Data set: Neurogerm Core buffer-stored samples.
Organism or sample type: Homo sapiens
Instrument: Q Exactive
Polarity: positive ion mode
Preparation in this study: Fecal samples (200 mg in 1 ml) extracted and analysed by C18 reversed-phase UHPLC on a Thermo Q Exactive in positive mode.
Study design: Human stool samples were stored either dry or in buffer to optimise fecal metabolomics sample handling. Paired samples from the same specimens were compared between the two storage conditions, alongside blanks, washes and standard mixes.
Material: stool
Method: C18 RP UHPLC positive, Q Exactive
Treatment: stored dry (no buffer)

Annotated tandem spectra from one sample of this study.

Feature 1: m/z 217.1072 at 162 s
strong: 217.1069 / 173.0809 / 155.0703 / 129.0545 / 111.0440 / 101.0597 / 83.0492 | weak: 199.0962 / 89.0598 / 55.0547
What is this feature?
Composition C10H17O5+; not identified further. (p = 0.99)

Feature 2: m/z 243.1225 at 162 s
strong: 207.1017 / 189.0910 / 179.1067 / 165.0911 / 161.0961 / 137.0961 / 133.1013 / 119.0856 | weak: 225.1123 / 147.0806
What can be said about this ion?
Composition C12H19O5+; not identified further. (p = 1.00)

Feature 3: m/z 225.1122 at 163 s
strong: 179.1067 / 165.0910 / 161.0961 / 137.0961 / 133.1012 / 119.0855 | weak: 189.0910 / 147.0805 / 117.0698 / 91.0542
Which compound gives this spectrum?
Composition C12H17O4+; not identified further. (p = 1.00)

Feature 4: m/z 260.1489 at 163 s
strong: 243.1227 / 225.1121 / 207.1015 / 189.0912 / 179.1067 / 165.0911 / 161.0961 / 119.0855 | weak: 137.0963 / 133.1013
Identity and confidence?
Likely formula C12H18O5 ([M+NH4]+, ion C12H22NO5+). (p = 0.98)

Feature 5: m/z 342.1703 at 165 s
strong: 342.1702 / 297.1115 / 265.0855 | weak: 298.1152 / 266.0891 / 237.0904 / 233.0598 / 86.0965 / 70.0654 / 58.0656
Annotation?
Composition C20H24NO4+; not identified further. (p = 1.00)

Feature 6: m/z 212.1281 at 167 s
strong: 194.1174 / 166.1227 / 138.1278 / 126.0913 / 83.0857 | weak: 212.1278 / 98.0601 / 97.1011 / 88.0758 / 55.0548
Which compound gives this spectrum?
Likely formula C11H17NO3 ([M+H]+, ion C11H18NO3+). (p = 0.83)

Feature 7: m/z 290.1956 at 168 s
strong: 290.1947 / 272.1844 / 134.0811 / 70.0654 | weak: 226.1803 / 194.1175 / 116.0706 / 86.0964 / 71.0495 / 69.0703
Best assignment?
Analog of 3-hydroxynonanoyl glutamic acid (CCCCCCC(O)CC(=O)NC(CCC(=O)O)C(=O)O); mass difference -13.9793, +H2 -O. So [M+H]+ of C14H27NO5. The scaffold is a hypothesis.

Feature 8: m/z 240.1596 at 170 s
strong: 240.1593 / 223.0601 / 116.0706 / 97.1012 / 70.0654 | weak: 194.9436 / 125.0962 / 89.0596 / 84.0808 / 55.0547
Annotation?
Level 3: related to the [M+H-H2O]+ ion of 3-hydroxylauroyl proline, CCCCCCCCCC(O)CC(=O)N1CCCC1C(=O)O, with -C4H8 (-56.0626 Da). That gives C13H22NO3+. Treat the relationship as a lead only.

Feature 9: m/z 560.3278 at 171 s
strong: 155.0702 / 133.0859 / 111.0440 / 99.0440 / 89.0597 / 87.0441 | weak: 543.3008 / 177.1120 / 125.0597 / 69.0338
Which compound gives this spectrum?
Likely formula C24H46O13 ([M+NH4]+, ion C24H50NO13+). (p = 0.98)

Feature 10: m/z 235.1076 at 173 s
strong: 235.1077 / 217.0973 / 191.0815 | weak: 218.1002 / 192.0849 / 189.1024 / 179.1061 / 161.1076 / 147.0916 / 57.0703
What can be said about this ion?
Composition C12H15N2O3+; not identified further. (p = 1.00)

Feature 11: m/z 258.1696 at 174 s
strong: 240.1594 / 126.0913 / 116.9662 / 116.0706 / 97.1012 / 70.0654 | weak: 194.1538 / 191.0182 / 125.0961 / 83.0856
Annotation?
Likely formula C13H23NO4 ([M+H]+, ion C13H24NO4+). Likely class: Carboxylic acids and derivatives. (p = 0.76).
Structure candidates for C13H23NO4 [M+H]+, most likely first: CCCCCC(O)CC(=O)N1CCCC1C(=O)O (in silico), p=0.15 | something else, p=0.85

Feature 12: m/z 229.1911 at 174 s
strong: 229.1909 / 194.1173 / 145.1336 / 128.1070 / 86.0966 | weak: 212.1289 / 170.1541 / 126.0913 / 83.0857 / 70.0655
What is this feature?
Level 3: related to the [M+H]+ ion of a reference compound, CCC(=O)NCCCCCNC(C)=O, with +C2H4 (+28.0313 Da). Ion C12H25N2O2+, neutral C12H24N2O2. The link is tentative.

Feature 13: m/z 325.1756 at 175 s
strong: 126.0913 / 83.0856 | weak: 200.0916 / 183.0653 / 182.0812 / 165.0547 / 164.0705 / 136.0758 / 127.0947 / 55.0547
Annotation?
Best ion formula, uncertain: C16H25N2O5+. (p = 0.58)

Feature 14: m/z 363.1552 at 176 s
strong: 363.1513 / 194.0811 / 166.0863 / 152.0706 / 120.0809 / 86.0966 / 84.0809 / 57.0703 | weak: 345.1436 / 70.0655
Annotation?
Best ion formula, uncertain: C18H23N2O6+. (p = 0.50)

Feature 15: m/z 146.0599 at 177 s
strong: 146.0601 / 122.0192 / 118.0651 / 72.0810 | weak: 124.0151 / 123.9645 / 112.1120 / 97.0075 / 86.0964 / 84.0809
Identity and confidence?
Composition C9H8NO+; not identified further. (p = 1.00)

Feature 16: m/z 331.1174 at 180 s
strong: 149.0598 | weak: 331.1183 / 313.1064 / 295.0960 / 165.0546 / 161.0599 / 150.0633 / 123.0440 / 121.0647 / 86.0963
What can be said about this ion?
Likely formula C18H18O6 ([M+H]+, ion C18H19O6+). Likely class: Furanoid lignans. (p = 0.99).
Structure candidates for C18H18O6 [M+H]+, most likely first: 3,4-bis[(3,4-dihydroxyphenyl)methyl]oxolan-2-one, O=C1OCC(Cc2ccc(O)c(O)c2)C1Cc1ccc(O)c(O)c1, p=0.13 | O=C1OCC(Cc2cc(O)cc(O)c2)C1Cc1cc(O)cc(O)c1 (in silico), p=0.06 | something else, p=0.81

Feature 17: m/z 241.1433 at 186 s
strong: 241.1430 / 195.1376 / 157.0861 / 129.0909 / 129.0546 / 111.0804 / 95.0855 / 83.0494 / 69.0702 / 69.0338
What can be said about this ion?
Formula only (level 4): C13H20O4, [M+H]+.

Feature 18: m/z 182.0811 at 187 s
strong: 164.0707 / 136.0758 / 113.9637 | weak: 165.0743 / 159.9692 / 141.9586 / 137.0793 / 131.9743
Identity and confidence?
Likely formula C9H11NO3 ([M+H]+, ion C9H12NO3+). (p = 0.90)

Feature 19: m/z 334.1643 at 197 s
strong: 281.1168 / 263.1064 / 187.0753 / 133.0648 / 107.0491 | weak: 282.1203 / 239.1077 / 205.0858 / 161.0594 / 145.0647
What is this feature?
Likely formula C18H20O5 ([M+NH4]+, ion C18H24NO5+). (p = 0.98)

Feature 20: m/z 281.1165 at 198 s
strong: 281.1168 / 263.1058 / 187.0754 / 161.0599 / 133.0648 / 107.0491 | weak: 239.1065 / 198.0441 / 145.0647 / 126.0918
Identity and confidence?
Composition C18H17O3+; not identified further. (p = 1.00) May be an in-source fragment of 19.

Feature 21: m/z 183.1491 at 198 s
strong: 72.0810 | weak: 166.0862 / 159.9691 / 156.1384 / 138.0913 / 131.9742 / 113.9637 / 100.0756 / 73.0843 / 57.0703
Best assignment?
Composition C10H19N2O+; not identified further. (p = 1.00)

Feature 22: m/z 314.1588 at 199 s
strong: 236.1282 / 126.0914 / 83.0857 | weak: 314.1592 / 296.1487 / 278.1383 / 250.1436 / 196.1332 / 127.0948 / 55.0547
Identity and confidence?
Composition C15H24NO6+; not identified further. (p = 0.97)

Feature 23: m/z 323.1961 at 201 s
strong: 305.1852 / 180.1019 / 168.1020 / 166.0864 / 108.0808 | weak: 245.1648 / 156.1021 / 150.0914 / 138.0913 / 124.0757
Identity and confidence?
Best ion formula, uncertain: C17H27N2O4+. (p = 0.64)

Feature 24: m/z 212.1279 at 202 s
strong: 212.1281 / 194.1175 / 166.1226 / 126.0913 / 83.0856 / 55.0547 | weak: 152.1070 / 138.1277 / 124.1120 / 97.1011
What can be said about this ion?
Composition C11H18NO3+; not identified further. (p = 1.00)

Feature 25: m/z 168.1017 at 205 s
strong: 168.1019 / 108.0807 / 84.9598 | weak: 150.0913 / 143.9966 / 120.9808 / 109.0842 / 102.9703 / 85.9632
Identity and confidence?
Likely formula C9H13NO2 ([M+H]+, ion C9H14NO2+). (p = 0.99)

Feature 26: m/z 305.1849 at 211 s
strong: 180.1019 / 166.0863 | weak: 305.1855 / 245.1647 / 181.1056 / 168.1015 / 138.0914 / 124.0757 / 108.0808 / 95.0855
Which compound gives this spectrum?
Composition C17H25N2O3+; not identified further. (p = 0.98)

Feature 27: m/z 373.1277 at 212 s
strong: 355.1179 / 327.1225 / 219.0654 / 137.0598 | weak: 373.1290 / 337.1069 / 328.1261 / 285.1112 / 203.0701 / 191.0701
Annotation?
Composition C20H21O7+; not identified further. (p = 1.00)

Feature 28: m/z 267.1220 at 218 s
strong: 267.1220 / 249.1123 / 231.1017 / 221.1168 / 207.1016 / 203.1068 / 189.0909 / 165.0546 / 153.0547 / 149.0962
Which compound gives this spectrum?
Best ion formula, uncertain: C14H19O5+. (p = 0.79)

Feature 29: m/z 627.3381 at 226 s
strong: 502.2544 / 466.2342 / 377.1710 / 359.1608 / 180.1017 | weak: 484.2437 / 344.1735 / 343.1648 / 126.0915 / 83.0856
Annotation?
Likely formula C33H46N4O8 ([M+H]+, ion C33H47N4O8+). (p = 0.90)

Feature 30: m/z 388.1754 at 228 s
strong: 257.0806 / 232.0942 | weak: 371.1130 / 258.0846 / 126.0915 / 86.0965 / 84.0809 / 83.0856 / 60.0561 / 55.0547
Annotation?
Composition C21H26NO6+; not identified further. (p = 0.99)

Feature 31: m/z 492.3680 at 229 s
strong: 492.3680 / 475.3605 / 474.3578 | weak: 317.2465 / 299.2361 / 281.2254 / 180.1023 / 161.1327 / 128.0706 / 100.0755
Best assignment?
Composition C29H50NO5+; not identified further. (p = 0.96)

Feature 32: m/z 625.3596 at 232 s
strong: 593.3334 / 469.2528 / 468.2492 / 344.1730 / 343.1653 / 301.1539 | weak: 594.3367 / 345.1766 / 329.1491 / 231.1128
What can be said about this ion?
Likely formula C34H48N4O7 ([M+H]+, ion C34H49N4O7+). (p = 0.98)

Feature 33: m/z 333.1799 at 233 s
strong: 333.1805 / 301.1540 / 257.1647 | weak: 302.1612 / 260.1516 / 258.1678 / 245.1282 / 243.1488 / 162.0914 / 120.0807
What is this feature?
Likely formula C18H24N2O4 ([M+H]+, ion C18H25N2O4+). (p = 0.98)

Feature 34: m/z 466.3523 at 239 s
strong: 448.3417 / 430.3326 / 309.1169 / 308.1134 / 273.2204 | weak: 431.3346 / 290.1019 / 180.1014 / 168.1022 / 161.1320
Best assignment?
Likely formula C27H47NO5 ([M+H]+, ion C27H48NO5+). (p = 0.80)

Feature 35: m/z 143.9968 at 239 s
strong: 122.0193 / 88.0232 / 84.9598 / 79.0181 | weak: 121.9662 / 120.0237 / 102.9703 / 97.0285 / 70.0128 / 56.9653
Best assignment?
Unassigned.

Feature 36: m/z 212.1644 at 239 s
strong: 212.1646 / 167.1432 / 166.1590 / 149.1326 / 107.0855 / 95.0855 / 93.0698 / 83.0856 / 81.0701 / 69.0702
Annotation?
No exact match. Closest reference: Dodecanedioic acid, O=C(O)CCCCCCCCCCC(=O)O ([M+H-H2O]+ 213.1485), shifted by -0.9840 (+HN -O). Ion formula C12H22NO2+. The link is tentative.

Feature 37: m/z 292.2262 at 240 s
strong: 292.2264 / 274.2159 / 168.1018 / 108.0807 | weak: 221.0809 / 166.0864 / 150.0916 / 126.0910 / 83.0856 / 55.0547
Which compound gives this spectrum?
Composition C18H30NO2+; not identified further. (p = 0.99)

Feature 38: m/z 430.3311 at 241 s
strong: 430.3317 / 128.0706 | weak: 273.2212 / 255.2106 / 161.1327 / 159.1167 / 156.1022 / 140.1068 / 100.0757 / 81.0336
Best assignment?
Composition C27H44NO3+; not identified further. (p = 1.00)
